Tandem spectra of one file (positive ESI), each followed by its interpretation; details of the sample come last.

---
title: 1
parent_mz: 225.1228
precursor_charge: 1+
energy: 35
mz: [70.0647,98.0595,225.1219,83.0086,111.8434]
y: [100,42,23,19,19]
ion: ["C4H8N+","C5H8NO+","precursor",null,null]
Annotation: Composition C11H17N2O3+; not identified further. Observed at 2.8 min.

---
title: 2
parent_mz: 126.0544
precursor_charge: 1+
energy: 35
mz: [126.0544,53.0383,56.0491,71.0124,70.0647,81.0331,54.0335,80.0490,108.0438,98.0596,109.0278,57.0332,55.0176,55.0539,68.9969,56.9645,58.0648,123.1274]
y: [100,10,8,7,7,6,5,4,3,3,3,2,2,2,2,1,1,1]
ion: ["precursor","C4H5+ (C2H3NO2 lost)","C3H6N+ (C3H2O2 lost)","C3H3O2+ (C3H5N lost)","C4H8N+ (C2O2 lost)","C5H5O+ (CH3NO lost)","C3H4N+ (C3H4O2 lost)","C5H6N+ (CH2O2 lost)","C6H6NO+ (H2O lost)","C5H8NO+ (CO lost)","C6H5O2+ (NH3 lost)","C3H5O+ (C3H3NO lost)","C3H3O+ (C3H5NO lost)","C4H7+ (C2HNO2 lost)","C3HO2+ (C3H7N lost)",null,null,null]
Annotation: Composition C6H8NO2+; not identified further. Observed at 2.8 min.

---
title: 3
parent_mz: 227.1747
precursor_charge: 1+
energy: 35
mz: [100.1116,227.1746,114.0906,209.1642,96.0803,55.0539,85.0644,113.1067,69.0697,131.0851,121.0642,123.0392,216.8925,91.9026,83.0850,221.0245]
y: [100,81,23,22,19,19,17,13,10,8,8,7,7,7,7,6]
ion: ["C6H14N+","precursor","C6H12NO+","C12H21N2O+ (H2O lost)","C6H10N+","C4H7+","C5H9O+","C6H13N2+","C5H9+","C10H11+ (C2H12N2O2 lost)","C8H9O+",null,null,null,"C6H11+",null]
Annotation: Composition C12H23N2O2+; not identified further. Observed at 2.8 min.

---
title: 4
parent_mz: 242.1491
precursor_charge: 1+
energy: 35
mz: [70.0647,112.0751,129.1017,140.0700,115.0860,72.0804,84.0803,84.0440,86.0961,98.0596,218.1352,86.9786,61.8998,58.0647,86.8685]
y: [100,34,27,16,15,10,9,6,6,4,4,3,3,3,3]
ion: ["C4H8N+","C6H10NO+","C6H13N2O+","C7H10NO2+","C5H11N2O+","C4H10N+","C5H10N+","C4H6NO+","C5H12N+","C5H8NO+",null,null,null,null,null]
Annotation: C11H20N3O3+; most likely C11H19N3O3 as [M+H]+. No structure assigned. Observed at 2.8 min.

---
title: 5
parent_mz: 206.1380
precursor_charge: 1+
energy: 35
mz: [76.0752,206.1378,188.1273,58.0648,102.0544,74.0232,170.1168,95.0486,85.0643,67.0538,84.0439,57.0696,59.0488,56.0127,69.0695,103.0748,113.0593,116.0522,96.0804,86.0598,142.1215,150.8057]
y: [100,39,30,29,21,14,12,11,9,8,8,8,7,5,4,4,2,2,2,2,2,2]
ion: ["C3H10NO+","precursor","C9H18NO3+ (H2O lost)","C3H8N+","C4H8NO2+","C2H4NO2+","C9H16NO2+ (2 H2O lost)","C6H7O+","C5H9O+","C5H7+","C4H6NO+","C4H9+","C3H7O+","C2H2NO+","C5H9+","C5H11O2+",null,null,null,null,null,null]
Annotation: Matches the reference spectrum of Dexpanthenol. Formula C9H19NO4, ion [M+H]+, structure CC(C)(CO)C(O)C(=O)NCCCO. Stereochemistry is not determined. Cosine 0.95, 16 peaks. Observed at 2.9 min.

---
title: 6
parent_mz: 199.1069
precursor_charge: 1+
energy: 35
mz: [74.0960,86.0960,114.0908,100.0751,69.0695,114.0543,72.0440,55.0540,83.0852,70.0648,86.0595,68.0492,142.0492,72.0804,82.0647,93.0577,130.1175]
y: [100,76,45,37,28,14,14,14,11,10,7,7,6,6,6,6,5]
ion: ["C4H12N+","C5H12N+","C6H12NO+ (C3H3NO2 lost)","C5H10NO+ (C4H5NO2 lost)","C5H9+","C5H8NO2+ (C4H7NO lost)","C3H6NO+","C4H7+","C6H11+","C4H8N+","C4H8NO+","C4H6N+","C6H8NO3+ (C3H7N lost)","C4H10N+","C5H8N+",null,null]
Annotation: C9H15N2O3+; most likely C9H14N2O3 as [M+H]+. No structure assigned. Observed at 2.9 min.

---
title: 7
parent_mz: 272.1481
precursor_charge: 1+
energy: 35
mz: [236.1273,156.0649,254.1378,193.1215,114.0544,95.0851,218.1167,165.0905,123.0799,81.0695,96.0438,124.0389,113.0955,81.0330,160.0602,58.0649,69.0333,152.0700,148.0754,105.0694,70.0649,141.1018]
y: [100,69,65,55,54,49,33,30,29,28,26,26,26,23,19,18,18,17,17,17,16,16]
ion: ["C13H18NO3+ (2 H2O lost)","C7H10NO3+","C13H20NO4+ (H2O lost)","C12H17O2+ (CH5NO3 lost)","C5H8NO2+","C7H11+","C13H16NO2+ (3 H2O lost)","C10H13O2+","C8H11O+","C6H9+","C5H6NO+","C6H6NO2+","C7H13O+","C5H5O+","C6H10NO4+","C3H8N+","C4H5O+","C8H10NO2+","C9H10NO+","C8H9+","C4H8N+",null]
Annotation: Composition C13H22NO5+; not identified further. Observed at 2.9 min.

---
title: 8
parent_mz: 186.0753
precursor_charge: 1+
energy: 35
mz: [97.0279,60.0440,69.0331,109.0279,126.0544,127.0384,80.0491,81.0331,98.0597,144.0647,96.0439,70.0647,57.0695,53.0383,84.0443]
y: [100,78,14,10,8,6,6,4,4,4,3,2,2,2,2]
ion: ["C5H5O2+ (C3H7NO2 lost)","C2H6NO+","C4H5O+","C6H5O2+ (C2H7NO2 lost)","C6H8NO2+ (C2H4O2 lost)","C6H7O3+ (C2H5NO lost)","C5H6N+","C5H5O+",null,null,null,null,null,null,null]
Annotation: Composition C8H12NO4+; not identified further. Observed at 2.9 min.

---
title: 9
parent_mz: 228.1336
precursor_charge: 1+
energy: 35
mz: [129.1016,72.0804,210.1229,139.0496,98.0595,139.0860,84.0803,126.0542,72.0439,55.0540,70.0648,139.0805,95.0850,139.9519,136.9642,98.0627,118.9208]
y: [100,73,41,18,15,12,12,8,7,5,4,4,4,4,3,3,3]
ion: ["C6H13N2O+ (C4H5NO2 lost)","C4H10N+","C10H16N3O2+ (H2O lost)","C6H7N2O2+ (C4H11NO lost)","C5H8NO+","C7H11N2O+ (C3H7NO2 lost)","C5H10N+","C6H8NO2+","C3H6NO+","C4H7+","C4H8N+",null,null,null,null,null,null]
Annotation: C10H18N3O3+; most likely C10H17N3O3 as [M+H]+. No structure assigned. Observed at 2.9 min.

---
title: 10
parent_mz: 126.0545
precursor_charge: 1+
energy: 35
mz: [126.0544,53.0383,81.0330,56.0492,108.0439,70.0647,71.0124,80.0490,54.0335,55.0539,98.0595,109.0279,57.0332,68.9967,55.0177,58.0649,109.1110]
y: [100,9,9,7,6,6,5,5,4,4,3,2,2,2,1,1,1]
ion: ["precursor","C4H5+ (C2H3NO2 lost)","C5H5O+ (CH3NO lost)","C3H6N+ (C3H2O2 lost)","C6H6NO+ (H2O lost)","C4H8N+ (C2O2 lost)","C3H3O2+ (C3H5N lost)","C5H6N+ (CH2O2 lost)","C3H4N+ (C3H4O2 lost)","C4H7+ (C2HNO2 lost)","C5H8NO+ (CO lost)","C6H5O2+ (NH3 lost)","C3H5O+ (C3H3NO lost)","C3HO2+ (C3H7N lost)","C3H3O+ (C3H5NO lost)",null,null]
Annotation: Composition C6H8NO2+; not identified further. May be an in-source fragment. Observed at 2.9 min.

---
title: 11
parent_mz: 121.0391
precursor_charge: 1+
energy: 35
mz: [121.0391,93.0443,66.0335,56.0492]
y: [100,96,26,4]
ion: ["precursor","C5H5N2+ (CO lost)","C4H4N+ (C2HNO lost)",null]
Annotation: Composition C6H5N2O+; not identified further. Observed at 2.9 min.
Candidates for C6H6N2O2 [M+H-H2O]+, with the chance of each: Urocanic acid, O=C(O)C=Cc1cnc[nH]1 (0.30); not listed (0.70)

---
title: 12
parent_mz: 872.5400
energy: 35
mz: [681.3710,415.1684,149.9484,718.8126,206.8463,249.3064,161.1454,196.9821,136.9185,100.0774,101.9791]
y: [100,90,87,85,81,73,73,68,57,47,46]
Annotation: Unassigned. Observed at 2.9 min.

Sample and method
Species: Homo sapiens
Instrument: Obitrap ID-X Tribrid
Clinical group: deceased body donor
Time: 834 days post-mortem
Material: tibial bone
Decomposition stage: Skeletonised
Method: HILIC, positive ESI, metabolomics
Data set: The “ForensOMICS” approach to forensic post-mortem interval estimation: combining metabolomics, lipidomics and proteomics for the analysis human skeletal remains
